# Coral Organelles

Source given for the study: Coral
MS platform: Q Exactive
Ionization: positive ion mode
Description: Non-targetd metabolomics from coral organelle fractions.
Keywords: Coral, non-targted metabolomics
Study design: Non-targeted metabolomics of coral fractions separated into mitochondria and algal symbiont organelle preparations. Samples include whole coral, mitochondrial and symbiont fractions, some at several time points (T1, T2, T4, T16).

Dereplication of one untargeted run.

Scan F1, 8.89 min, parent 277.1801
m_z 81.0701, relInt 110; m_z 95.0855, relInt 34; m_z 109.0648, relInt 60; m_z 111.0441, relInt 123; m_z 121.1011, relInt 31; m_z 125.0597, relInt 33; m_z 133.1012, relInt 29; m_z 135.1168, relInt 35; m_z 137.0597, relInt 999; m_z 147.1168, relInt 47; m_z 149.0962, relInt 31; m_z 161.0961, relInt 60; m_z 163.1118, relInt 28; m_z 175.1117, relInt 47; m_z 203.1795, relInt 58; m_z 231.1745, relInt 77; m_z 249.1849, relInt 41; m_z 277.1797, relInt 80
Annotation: Composition C17H25O3+; not identified further.
Assigned peaks: 277.1797 = precursor; 249.1849 = C16H25O2+ (CO lost); 231.1745 = C16H23O+ (CH2O2 lost); 203.1795 = C15H23+ (C2H2O3 lost); 175.1117 = C12H15O+; 161.0961 = C11H13O+; 147.1168 = C11H15+; 137.0597 = C8H9O2+; 111.0441 = C6H7O2+; 109.0648 = C7H9O+; 81.0701 = C6H9+

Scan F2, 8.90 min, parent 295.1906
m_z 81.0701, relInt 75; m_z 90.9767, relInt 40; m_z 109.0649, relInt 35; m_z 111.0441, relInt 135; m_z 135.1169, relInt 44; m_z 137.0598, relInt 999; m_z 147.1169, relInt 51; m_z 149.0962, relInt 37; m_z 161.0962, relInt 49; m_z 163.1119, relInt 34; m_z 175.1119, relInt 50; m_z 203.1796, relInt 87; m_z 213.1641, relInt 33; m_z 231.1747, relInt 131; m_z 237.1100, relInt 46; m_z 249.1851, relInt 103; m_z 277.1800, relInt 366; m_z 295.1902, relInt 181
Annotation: Composition C17H27O4+; not identified further.
Assigned peaks: 295.1902 = precursor; 277.1800 = C17H25O3+ (H2O lost); 249.1851 = C16H25O2+ (CH2O2 lost); 231.1747 = C16H23O+ (CH2O2 + H2O lost); 203.1796 = C15H23+ (C2H4O4 lost); 175.1119 = C12H15O+; 161.0962 = C11H13O+; 147.1169 = C11H15+; 137.0598 = C8H9O2+; 135.1169 = C10H15+; 111.0441 = C6H7O2+; 81.0701 = C6H9+

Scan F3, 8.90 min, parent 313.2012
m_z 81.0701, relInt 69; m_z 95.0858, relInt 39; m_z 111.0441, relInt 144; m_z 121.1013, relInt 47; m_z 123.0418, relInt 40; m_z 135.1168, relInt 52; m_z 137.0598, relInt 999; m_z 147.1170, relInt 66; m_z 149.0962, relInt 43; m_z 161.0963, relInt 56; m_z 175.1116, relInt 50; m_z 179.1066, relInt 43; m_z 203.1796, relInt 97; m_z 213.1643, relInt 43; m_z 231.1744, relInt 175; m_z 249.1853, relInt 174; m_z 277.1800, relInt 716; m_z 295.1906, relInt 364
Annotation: Composition C17H29O5+; not identified further.
Assigned peaks: 295.1906 = C17H27O4+ (H2O lost); 277.1800 = C17H25O3+ (2 H2O lost); 249.1853 = C16H25O2+ (CH2O2 + H2O lost); 231.1744 = C16H23O+ (CH6O4 lost); 213.1643 = C16H21+; 203.1796 = C15H23+; 179.1066 = C11H15O2+; 161.0963 = C11H13O+; 149.0962 = C10H13O+; 147.1170 = C11H15+; 137.0598 = C8H9O2+; 135.1168 = C10H15+; 121.1013 = C9H13+; 111.0441 = C6H7O2+; 81.0701 = C6H9+

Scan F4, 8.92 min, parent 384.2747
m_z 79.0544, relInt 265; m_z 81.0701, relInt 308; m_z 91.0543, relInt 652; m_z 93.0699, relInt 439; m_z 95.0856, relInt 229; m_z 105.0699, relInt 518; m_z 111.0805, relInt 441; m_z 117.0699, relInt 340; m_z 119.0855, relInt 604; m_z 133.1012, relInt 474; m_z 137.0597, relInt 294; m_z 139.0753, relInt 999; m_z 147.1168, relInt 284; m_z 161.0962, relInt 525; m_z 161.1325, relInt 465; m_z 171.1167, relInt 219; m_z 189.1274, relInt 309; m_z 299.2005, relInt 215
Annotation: Composition C21H38NO5+; not identified further.
Assigned peaks: 299.2005 = C20H27O2+ (CH11NO3 lost); 189.1274 = C13H17O+; 171.1167 = C13H15+; 161.1325 = C12H17+; 161.0962 = C11H13O+; 147.1168 = C11H15+; 139.0753 = C8H11O2+; 137.0597 = C8H9O2+; 133.1012 = C10H13+; 119.0855 = C9H11+; 117.0699 = C9H9+; 111.0805 = C7H11O+; 105.0699 = C8H9+; 95.0856 = C7H11+; 93.0699 = C7H9+; 91.0543 = C7H7+; 81.0701 = C6H9+; 79.0544 = C6H7+

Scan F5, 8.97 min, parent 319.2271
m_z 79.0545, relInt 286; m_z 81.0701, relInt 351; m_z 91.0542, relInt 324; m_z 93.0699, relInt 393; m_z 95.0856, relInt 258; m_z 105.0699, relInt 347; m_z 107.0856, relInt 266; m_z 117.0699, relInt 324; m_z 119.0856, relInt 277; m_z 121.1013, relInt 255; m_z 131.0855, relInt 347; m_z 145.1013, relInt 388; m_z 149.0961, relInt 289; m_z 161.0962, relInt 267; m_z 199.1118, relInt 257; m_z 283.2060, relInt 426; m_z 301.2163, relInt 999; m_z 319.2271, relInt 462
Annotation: Composition C20H31O3+; not identified further.
Assigned peaks: 319.2271 = precursor; 301.2163 = C20H29O2+ (H2O lost); 283.2060 = C20H27O+ (2 H2O lost); 161.0962 = C11H13O+; 149.0961 = C10H13O+; 145.1013 = C11H13+; 131.0855 = C10H11+; 121.1013 = C9H13+; 119.0856 = C9H11+; 117.0699 = C9H9+; 107.0856 = C8H11+; 105.0699 = C8H9+; 95.0856 = C7H11+; 93.0699 = C7H9+; 91.0542 = C7H7+; 81.0701 = C6H9+; 79.0545 = C6H7+

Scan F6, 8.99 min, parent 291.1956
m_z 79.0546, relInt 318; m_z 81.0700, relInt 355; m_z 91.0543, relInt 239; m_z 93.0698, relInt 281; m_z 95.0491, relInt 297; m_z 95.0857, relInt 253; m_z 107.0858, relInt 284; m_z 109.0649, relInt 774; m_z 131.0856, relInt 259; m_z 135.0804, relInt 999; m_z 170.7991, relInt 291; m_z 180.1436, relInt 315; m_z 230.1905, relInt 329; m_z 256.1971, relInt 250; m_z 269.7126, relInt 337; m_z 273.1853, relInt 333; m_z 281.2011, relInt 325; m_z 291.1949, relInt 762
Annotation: Composition C18H27O3+; not identified further.
Assigned peaks: 291.1949 = precursor; 273.1853 = C18H25O2+ (H2O lost); 135.0804 = C9H11O+; 131.0856 = C10H11+; 109.0649 = C7H9O+; 107.0858 = C8H11+; 95.0857 = C7H11+; 95.0491 = C6H7O+; 93.0698 = C7H9+; 91.0543 = C7H7+; 81.0700 = C6H9+; 79.0546 = C6H7+

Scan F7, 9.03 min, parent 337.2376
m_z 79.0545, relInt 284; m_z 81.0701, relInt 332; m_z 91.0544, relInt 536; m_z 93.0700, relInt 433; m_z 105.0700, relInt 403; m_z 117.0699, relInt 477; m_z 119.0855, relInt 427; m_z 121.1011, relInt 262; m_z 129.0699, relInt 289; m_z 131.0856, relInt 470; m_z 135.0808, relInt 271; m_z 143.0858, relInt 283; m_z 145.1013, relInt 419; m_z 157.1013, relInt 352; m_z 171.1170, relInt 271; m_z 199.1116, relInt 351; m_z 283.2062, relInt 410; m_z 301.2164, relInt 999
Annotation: C20H33O4+; most likely C20H32O4 as [M+H]+. No structure assigned.
Assigned peaks: 301.2164 = C20H29O2+ (2 H2O lost); 283.2062 = C20H27O+ (3 H2O lost); 171.1170 = C13H15+; 157.1013 = C12H13+; 145.1013 = C11H13+; 143.0858 = C11H11+; 135.0808 = C9H11O+; 131.0856 = C10H11+; 129.0699 = C10H9+; 121.1011 = C9H13+; 119.0855 = C9H11+; 117.0699 = C9H9+; 105.0700 = C8H9+; 93.0700 = C7H9+; 91.0544 = C7H7+; 81.0701 = C6H9+; 79.0545 = C6H7+
Structure candidates for C20H32O4 [M+H]+, most likely first: PGB1, CCCCCC(O)C=CC1=C(CCCCCCC(=O)O)C(=O)CC1 (8%); other (92%)

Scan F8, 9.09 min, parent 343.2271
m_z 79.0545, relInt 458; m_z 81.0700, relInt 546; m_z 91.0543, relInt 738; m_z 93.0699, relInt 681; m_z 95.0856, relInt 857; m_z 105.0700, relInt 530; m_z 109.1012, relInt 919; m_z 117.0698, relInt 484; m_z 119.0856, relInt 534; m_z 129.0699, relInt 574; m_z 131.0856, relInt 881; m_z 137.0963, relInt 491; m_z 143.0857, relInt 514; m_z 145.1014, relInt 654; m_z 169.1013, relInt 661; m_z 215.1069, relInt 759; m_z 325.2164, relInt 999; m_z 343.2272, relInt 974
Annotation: Composition C22H31O3+; not identified further.
Assigned peaks: 343.2272 = precursor; 325.2164 = C22H29O2+ (H2O lost); 215.1069 = C14H15O2+; 169.1013 = C13H13+; 145.1014 = C11H13+; 143.0857 = C11H11+; 137.0963 = C9H13O+; 131.0856 = C10H11+; 129.0699 = C10H9+; 119.0856 = C9H11+; 117.0698 = C9H9+; 109.1012 = C8H13+; 105.0700 = C8H9+; 95.0856 = C7H11+; 93.0699 = C7H9+; 91.0543 = C7H7+; 81.0700 = C6H9+; 79.0545 = C6H7+

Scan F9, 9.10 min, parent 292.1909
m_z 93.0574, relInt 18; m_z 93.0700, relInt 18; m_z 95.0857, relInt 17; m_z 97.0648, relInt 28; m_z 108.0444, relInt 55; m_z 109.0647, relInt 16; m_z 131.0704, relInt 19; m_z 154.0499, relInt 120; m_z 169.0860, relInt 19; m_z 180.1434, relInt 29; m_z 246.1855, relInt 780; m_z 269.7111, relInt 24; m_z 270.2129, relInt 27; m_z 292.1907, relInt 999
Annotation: C17H26NO3+; most likely C17H25NO3 as [M+H]+. No structure assigned.
Assigned peaks: 292.1907 = precursor; 246.1855 = C16H24NO+ (CH2O2 lost); 154.0499 = C7H8NO3+; 108.0444 = C6H6NO+

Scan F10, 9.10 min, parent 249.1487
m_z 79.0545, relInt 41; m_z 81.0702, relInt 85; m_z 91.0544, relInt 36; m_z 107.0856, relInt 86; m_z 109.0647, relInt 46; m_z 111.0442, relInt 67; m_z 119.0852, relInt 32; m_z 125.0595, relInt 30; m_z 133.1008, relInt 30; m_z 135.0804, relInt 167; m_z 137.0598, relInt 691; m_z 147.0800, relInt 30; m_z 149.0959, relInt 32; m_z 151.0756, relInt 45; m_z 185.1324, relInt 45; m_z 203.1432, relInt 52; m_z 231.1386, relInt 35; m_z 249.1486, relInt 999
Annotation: C15H21O3+; most likely C15H20O3 as [M+H]+. No structure assigned.
Assigned peaks: 249.1486 = precursor; 231.1386 = C15H19O2+ (H2O lost); 203.1432 = C14H19O+ (CH2O2 lost); 185.1324 = C14H17+ (CH2O2 + H2O lost); 151.0756 = C9H11O2+ (C6H10O lost); 149.0959 = C10H13O+; 147.0800 = C10H11O+; 137.0598 = C8H9O2+; 135.0804 = C9H11O+; 133.1008 = C10H13+; 125.0595 = C7H9O2+; 119.0852 = C9H11+; 111.0442 = C6H7O2+; 109.0647 = C7H9O+; 107.0856 = C8H11+; 91.0544 = C7H7+; 81.0702 = C6H9+; 79.0545 = C6H7+

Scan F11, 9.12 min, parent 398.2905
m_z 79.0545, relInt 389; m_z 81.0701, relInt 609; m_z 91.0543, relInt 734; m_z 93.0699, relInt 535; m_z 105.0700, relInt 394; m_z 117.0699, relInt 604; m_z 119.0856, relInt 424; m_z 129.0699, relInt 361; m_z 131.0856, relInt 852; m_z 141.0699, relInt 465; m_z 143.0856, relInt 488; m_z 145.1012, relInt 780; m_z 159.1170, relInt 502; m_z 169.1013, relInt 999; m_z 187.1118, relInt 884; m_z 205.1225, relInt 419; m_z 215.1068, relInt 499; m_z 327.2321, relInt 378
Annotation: Composition C22H40NO5+; not identified further.
Assigned peaks: 327.2321 = C22H31O2+ (H9NO3 lost); 215.1068 = C14H15O2+; 205.1225 = C13H17O2+; 187.1118 = C13H15O+; 169.1013 = C13H13+; 159.1170 = C12H15+; 145.1012 = C11H13+; 143.0856 = C11H11+; 141.0699 = C11H9+; 131.0856 = C10H11+; 129.0699 = C10H9+; 119.0856 = C9H11+; 117.0699 = C9H9+; 105.0700 = C8H9+; 93.0699 = C7H9+; 91.0543 = C7H7+; 81.0701 = C6H9+; 79.0545 = C6H7+

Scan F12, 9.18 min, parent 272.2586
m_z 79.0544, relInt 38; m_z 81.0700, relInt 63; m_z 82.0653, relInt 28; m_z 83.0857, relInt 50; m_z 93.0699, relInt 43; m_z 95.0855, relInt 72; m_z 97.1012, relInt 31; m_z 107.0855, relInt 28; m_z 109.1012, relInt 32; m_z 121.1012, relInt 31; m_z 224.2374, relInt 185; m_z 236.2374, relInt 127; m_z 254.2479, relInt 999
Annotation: C16H34NO2+; most likely C16H33NO2 as [M+H]+. No structure assigned.
Assigned peaks: 254.2479 = C16H32NO+ (H2O lost); 236.2374 = C16H30N+ (2 H2O lost); 224.2374 = C15H30N+ (CH4O2 lost); 95.0855 = C7H11+; 93.0699 = C7H9+; 83.0857 = C6H11+; 81.0700 = C6H9+

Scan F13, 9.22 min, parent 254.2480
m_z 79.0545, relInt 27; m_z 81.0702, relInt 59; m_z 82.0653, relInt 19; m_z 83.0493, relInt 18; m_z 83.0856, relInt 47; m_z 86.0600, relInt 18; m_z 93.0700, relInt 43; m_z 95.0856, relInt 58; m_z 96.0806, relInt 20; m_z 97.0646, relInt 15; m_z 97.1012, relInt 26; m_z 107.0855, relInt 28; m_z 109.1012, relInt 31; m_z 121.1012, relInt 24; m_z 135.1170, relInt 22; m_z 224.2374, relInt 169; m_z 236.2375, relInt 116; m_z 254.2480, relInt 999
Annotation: Composition C16H32NO+; not identified further. Co-elutes with F12, which gives this ion as a fragment: possibly formed in the source.
Assigned peaks: 254.2480 = precursor; 236.2375 = C16H30N+ (H2O lost); 224.2374 = C15H30N+ (CH2O lost); 135.1170 = C10H15+; 121.1012 = C9H13+; 109.1012 = C8H13+; 107.0855 = C8H11+; 97.1012 = C7H13+; 97.0646 = C6H9O+; 96.0806 = C6H10N+; 95.0856 = C7H11+; 93.0700 = C7H9+; 86.0600 = C4H8NO+; 83.0856 = C6H11+; 83.0493 = C5H7O+; 82.0653 = C5H8N+; 81.0702 = C6H9+; 79.0545 = C6H7+

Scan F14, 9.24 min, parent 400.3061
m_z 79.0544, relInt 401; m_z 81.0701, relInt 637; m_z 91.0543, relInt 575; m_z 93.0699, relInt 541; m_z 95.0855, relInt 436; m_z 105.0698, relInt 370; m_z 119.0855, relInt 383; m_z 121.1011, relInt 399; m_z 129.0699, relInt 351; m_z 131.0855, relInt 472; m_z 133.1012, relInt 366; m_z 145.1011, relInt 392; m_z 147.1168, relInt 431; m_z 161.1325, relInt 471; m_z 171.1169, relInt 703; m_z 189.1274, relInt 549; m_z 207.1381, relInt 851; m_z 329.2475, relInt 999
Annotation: Composition C22H42NO5+; not identified further.
Assigned peaks: 329.2475 = C22H33O2+ (H9NO3 lost); 207.1381 = C13H19O2+; 189.1274 = C13H17O+; 171.1169 = C13H15+; 161.1325 = C12H17+; 147.1168 = C11H15+; 145.1011 = C11H13+; 133.1012 = C10H13+; 131.0855 = C10H11+; 129.0699 = C10H9+; 121.1011 = C9H13+; 119.0855 = C9H11+; 105.0698 = C8H9+; 95.0855 = C7H11+; 93.0699 = C7H9+; 91.0543 = C7H7+; 81.0701 = C6H9+; 79.0544 = C6H7+

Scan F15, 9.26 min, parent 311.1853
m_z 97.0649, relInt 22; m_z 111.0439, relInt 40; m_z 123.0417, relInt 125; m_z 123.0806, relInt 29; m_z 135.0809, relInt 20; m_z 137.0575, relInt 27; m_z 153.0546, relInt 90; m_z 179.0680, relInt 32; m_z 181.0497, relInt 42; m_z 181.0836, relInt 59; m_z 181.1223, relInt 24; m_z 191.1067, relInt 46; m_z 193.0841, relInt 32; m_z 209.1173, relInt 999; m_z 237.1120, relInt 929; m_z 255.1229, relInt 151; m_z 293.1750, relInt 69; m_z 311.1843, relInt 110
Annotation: Tentative composition C17H27O5+.
Assigned peaks: 311.1843 = precursor; 293.1750 = C17H25O4+ (H2O lost); 255.1229 = C13H19O5+ (C4H8 lost); 237.1120 = C13H17O4+ (C4H10O lost); 209.1173 = C12H17O3+; 191.1067 = C12H15O2+; 181.0497 = C9H9O4+; 153.0546 = C8H9O3+

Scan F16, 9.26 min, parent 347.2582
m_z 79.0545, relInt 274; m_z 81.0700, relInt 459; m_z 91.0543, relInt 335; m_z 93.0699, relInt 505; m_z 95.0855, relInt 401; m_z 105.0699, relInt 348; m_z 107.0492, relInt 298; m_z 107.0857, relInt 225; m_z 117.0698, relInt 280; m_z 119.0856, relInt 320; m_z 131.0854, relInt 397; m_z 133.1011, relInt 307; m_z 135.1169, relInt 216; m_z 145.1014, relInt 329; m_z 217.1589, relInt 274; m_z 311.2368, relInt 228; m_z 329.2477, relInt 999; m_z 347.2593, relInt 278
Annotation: Level 3: related to the [M+H]+ ion of 8-[3-oxo-2-[(E)-pent-2-enyl]cyclopenten-1-yl]octanoic acid, CCC=CCC1=C(CCCCCCCC(=O)O)CCC1=O, with +C4H6 (+54.0470 Da). So [M+H]+ of C22H34O3. The scaffold is a hypothesis.
Assigned peaks: 347.2593 = precursor; 329.2477 = C22H33O2+ (H2O lost); 311.2368 = C22H31O+ (2 H2O lost); 217.1589 = C15H21O+; 145.1014 = C11H13+; 135.1169 = C10H15+; 133.1011 = C10H13+; 131.0854 = C10H11+; 119.0856 = C9H11+; 117.0698 = C9H9+; 107.0857 = C8H11+; 107.0492 = C7H7O+; 105.0699 = C8H9+; 95.0855 = C7H11+; 93.0699 = C7H9+; 91.0543 = C7H7+; 81.0700 = C6H9+; 79.0545 = C6H7+

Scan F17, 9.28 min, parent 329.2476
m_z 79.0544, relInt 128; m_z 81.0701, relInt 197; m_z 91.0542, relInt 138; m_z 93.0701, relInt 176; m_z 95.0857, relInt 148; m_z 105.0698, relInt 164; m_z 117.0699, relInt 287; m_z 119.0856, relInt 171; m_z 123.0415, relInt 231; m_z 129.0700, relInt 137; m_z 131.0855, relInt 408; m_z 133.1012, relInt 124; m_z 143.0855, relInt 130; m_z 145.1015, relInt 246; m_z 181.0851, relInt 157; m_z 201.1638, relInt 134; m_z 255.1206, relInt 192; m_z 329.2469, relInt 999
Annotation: Composition C22H33O2+; not identified further. May be an in-source fragment of F14.
Assigned peaks: 329.2469 = precursor; 201.1638 = C15H21+; 145.1015 = C11H13+; 143.0855 = C11H11+; 133.1012 = C10H13+; 131.0855 = C10H11+; 129.0700 = C10H9+; 119.0856 = C9H11+; 117.0699 = C9H9+; 105.0698 = C8H9+; 95.0857 = C7H11+; 93.0701 = C7H9+; 91.0542 = C7H7+; 81.0701 = C6H9+; 79.0544 = C6H7+

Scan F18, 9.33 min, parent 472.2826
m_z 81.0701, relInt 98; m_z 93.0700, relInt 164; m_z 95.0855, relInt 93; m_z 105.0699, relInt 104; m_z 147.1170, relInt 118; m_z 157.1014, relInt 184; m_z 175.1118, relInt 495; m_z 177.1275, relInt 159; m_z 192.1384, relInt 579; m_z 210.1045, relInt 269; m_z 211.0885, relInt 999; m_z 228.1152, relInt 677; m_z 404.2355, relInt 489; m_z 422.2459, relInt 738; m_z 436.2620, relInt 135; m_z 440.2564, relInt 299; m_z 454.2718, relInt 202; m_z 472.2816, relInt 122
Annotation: Ion C24H43NO6P+; neutral C24H42NO6P, RDBE 5; structure open.
Assigned peaks: 472.2816 = precursor; 454.2718 = C24H41NO5P+ (H2O lost); 440.2564 = C23H39NO5P+ (CH4O lost); 436.2620 = C24H39NO4P+ (2 H2O lost); 422.2459 = C23H37NO4P+ (CH6O2 lost); 404.2355 = C23H35NO3P+ (CH8O3 lost); 192.1384 = C12H18NO+; 177.1275 = C12H17O+; 175.1118 = C12H15O+; 157.1014 = C12H13+; 147.1170 = C11H15+; 105.0699 = C8H9+; 95.0855 = C7H11+; 93.0700 = C7H9+; 81.0701 = C6H9+

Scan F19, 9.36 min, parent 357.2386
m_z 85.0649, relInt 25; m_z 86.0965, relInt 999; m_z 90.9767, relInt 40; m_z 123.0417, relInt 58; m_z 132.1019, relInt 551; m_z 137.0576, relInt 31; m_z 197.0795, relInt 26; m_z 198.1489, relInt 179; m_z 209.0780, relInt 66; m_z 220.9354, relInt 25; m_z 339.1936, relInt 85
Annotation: C18H33N2O5+; most likely C18H32N2O5 as [M+H]+. No structure assigned. Class: Carboxylic acids and derivatives.
Assigned peaks: 198.1489 = C11H20NO2+; 132.1019 = C6H14NO2+; 86.0965 = C5H12N+

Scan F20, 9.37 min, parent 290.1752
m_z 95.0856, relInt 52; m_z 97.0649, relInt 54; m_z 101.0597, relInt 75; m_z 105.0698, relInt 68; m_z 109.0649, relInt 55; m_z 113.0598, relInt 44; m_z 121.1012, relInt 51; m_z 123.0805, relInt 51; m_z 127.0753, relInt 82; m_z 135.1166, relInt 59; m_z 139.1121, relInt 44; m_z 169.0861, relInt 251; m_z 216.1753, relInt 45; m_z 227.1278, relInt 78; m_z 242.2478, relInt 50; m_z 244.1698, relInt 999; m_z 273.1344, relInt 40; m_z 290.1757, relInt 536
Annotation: Composition C17H24NO3+; not identified further.
Assigned peaks: 290.1757 = precursor; 244.1698 = C16H22NO+ (CH2O2 lost); 216.1753 = C15H22N+ (C2H2O3 lost); 169.0861 = C9H13O3+; 139.1121 = C9H15O+; 135.1166 = C10H15+; 127.0753 = C7H11O2+; 123.0805 = C8H11O+; 121.1012 = C9H13+; 113.0598 = C6H9O2+; 109.0649 = C7H9O+; 105.0698 = C8H9+; 101.0597 = C5H9O2+; 97.0649 = C6H9O+; 95.0856 = C7H11+

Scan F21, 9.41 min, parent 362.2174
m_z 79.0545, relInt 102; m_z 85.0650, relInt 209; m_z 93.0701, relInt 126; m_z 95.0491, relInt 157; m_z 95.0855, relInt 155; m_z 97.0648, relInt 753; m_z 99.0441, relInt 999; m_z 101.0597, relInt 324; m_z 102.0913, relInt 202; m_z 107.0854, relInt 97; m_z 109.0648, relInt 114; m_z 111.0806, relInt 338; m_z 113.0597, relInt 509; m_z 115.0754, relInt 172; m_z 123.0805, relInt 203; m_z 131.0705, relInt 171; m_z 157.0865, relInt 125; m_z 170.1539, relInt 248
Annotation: Composition C17H32NO7+; not identified further.
Assigned peaks: 170.1539 = C10H20NO+; 157.0865 = C8H13O3+; 131.0705 = C6H11O3+; 123.0805 = C8H11O+; 115.0754 = C6H11O2+; 113.0597 = C6H9O2+; 111.0806 = C7H11O+; 109.0648 = C7H9O+; 107.0854 = C8H11+; 101.0597 = C5H9O2+; 99.0441 = C5H7O2+; 97.0648 = C6H9O+; 95.0855 = C7H11+; 95.0491 = C6H7O+; 93.0701 = C7H9+; 85.0650 = C5H9O+; 79.0545 = C6H7+

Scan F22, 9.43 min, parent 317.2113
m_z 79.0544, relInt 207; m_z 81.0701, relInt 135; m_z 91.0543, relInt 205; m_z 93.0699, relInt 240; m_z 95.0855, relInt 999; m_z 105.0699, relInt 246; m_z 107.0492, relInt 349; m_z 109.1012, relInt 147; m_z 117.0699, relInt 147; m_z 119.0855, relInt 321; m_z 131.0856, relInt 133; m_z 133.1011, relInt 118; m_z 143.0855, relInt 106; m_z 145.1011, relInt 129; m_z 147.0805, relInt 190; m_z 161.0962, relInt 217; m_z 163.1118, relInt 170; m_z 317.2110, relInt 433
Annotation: C20H29O3+; most likely C20H28O3 as [M+H]+. No structure assigned.
Assigned peaks: 317.2110 = precursor; 163.1118 = C11H15O+; 161.0962 = C11H13O+; 147.0805 = C10H11O+; 145.1011 = C11H13+; 143.0855 = C11H11+; 133.1011 = C10H13+; 131.0856 = C10H11+; 119.0855 = C9H11+; 117.0699 = C9H9+; 109.1012 = C8H13+; 107.0492 = C7H7O+; 105.0699 = C8H9+; 95.0855 = C7H11+; 93.0699 = C7H9+; 91.0543 = C7H7+; 81.0701 = C6H9+; 79.0544 = C6H7+

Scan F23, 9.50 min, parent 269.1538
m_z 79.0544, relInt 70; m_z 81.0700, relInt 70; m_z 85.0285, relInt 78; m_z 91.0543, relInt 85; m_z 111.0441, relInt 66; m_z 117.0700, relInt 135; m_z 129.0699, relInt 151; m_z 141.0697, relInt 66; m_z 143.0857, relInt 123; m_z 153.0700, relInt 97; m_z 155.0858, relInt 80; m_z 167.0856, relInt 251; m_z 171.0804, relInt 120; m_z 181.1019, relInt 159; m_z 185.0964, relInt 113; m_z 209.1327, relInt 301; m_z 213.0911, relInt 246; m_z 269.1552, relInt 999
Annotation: Composition C18H21O2+; not identified further.
Assigned peaks: 269.1552 = precursor; 213.0911 = C14H13O2+ (C4H8 lost); 209.1327 = C16H17+ (C2H4O2 lost); 185.0964 = C13H13O+ (C5H8O lost); 181.1019 = C14H13+ (C4H8O2 lost); 171.0804 = C12H11O+ (C6H10O lost); 167.0856 = C13H11+; 155.0858 = C12H11+; 153.0700 = C12H9+; 143.0857 = C11H11+; 141.0697 = C11H9+; 129.0699 = C10H9+; 117.0700 = C9H9+; 111.0441 = C6H7O2+; 91.0543 = C7H7+; 85.0285 = C4H5O2+; 81.0700 = C6H9+; 79.0544 = C6H7+

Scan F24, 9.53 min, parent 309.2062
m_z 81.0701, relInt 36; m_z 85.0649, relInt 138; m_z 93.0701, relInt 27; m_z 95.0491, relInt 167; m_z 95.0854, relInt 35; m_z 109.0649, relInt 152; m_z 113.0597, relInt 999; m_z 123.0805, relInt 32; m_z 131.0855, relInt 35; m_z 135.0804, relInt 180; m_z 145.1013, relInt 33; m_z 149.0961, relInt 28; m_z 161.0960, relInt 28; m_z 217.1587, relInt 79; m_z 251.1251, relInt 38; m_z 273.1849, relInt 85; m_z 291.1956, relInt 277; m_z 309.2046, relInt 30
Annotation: Composition C18H29O4+; not identified further.
Assigned peaks: 309.2046 = precursor; 291.1956 = C18H27O3+ (H2O lost); 273.1849 = C18H25O2+ (2 H2O lost); 217.1587 = C15H21O+ (C3H8O3 lost); 135.0804 = C9H11O+; 113.0597 = C6H9O2+; 109.0649 = C7H9O+; 95.0491 = C6H7O+; 85.0649 = C5H9O+

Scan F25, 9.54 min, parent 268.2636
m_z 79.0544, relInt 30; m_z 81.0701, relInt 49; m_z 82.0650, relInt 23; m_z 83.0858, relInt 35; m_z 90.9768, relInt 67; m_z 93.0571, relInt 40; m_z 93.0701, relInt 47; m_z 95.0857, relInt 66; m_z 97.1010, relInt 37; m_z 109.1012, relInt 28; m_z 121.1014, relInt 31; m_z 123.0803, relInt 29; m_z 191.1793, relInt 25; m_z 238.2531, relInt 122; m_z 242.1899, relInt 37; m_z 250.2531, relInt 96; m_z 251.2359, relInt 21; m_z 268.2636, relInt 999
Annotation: Composition C17H34NO+; not identified further.
Assigned peaks: 268.2636 = precursor; 250.2531 = C17H32N+ (H2O lost); 238.2531 = C16H32N+ (CH2O lost); 191.1793 = C14H23+ (C3H11NO lost); 123.0803 = C8H11O+; 121.1014 = C9H13+; 109.1012 = C8H13+; 97.1010 = C7H13+; 95.0857 = C7H11+; 93.0701 = C7H9+; 83.0858 = C6H11+; 82.0650 = C5H8N+; 81.0701 = C6H9+; 79.0544 = C6H7+

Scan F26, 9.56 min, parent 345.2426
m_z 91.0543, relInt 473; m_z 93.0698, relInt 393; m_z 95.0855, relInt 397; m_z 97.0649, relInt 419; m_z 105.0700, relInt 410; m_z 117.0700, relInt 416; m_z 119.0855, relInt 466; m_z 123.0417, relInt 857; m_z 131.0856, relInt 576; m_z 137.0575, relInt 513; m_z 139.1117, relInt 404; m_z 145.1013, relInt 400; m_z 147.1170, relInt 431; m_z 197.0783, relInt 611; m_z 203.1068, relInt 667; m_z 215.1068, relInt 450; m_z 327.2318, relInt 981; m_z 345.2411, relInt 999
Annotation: Composition C22H33O3+; not identified further.
Assigned peaks: 345.2411 = precursor; 327.2318 = C22H31O2+ (H2O lost); 215.1068 = C14H15O2+; 203.1068 = C13H15O2+; 147.1170 = C11H15+; 145.1013 = C11H13+; 139.1117 = C9H15O+; 131.0856 = C10H11+; 119.0855 = C9H11+; 117.0700 = C9H9+; 105.0700 = C8H9+; 97.0649 = C6H9O+; 95.0855 = C7H11+; 93.0698 = C7H9+; 91.0543 = C7H7+

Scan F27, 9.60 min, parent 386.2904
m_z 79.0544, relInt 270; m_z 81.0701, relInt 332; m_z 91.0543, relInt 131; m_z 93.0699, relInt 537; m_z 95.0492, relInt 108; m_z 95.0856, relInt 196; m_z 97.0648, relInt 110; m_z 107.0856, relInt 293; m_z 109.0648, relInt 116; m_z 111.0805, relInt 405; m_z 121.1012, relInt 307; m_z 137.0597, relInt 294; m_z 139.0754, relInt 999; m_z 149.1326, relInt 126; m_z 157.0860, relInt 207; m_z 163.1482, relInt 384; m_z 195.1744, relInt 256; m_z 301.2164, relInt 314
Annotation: Composition C21H40NO5+; not identified further. Class: Fatty Acyls.
Assigned peaks: 301.2164 = C20H29O2+ (CH11NO3 lost); 195.1744 = C13H23O+; 163.1482 = C12H19+; 157.0860 = C8H13O3+; 149.1326 = C11H17+; 139.0754 = C8H11O2+; 137.0597 = C8H9O2+; 121.1012 = C9H13+; 111.0805 = C7H11O+; 109.0648 = C7H9O+; 107.0856 = C8H11+; 97.0648 = C6H9O+; 95.0856 = C7H11+; 95.0492 = C6H7O+; 93.0699 = C7H9+; 91.0543 = C7H7+; 81.0701 = C6H9+; 79.0544 = C6H7+

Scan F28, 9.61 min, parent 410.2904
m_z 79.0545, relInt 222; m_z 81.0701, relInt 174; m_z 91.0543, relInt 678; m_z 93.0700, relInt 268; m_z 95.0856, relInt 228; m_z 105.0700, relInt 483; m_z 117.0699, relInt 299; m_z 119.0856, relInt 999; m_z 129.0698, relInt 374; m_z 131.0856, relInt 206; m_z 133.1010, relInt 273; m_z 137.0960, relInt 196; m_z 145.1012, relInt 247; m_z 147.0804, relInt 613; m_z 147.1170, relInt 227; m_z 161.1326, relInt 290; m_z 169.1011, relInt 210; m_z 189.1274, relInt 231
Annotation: Composition C23H40NO5+; not identified further.
Assigned peaks: 189.1274 = C13H17O+; 169.1011 = C13H13+; 161.1326 = C12H17+; 147.1170 = C11H15+; 147.0804 = C10H11O+; 145.1012 = C11H13+; 137.0960 = C9H13O+; 133.1010 = C10H13+; 131.0856 = C10H11+; 129.0698 = C10H9+; 119.0856 = C9H11+; 117.0699 = C9H9+; 105.0700 = C8H9+; 95.0856 = C7H11+; 93.0700 = C7H9+; 91.0543 = C7H7+; 81.0701 = C6H9+; 79.0545 = C6H7+

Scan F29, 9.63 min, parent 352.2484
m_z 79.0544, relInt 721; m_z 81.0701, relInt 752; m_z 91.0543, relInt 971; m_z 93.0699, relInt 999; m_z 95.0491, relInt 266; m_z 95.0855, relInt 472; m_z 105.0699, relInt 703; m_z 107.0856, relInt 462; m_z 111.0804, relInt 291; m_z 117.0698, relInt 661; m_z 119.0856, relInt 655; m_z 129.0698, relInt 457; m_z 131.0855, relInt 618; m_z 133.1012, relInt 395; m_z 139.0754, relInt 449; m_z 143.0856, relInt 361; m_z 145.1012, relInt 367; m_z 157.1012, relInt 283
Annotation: C20H34NO4+; most likely C20H30O4 as [M+NH4]+. No structure assigned.
Assigned peaks: 157.1012 = C12H13+; 145.1012 = C11H13+; 143.0856 = C11H11+; 139.0754 = C8H11O2+; 133.1012 = C10H13+; 131.0855 = C10H11+; 129.0698 = C10H9+; 119.0856 = C9H11+; 117.0698 = C9H9+; 111.0804 = C7H11O+; 107.0856 = C8H11+; 105.0699 = C8H9+; 95.0855 = C7H11+; 95.0491 = C6H7O+; 93.0699 = C7H9+; 91.0543 = C7H7+; 81.0701 = C6H9+; 79.0544 = C6H7+
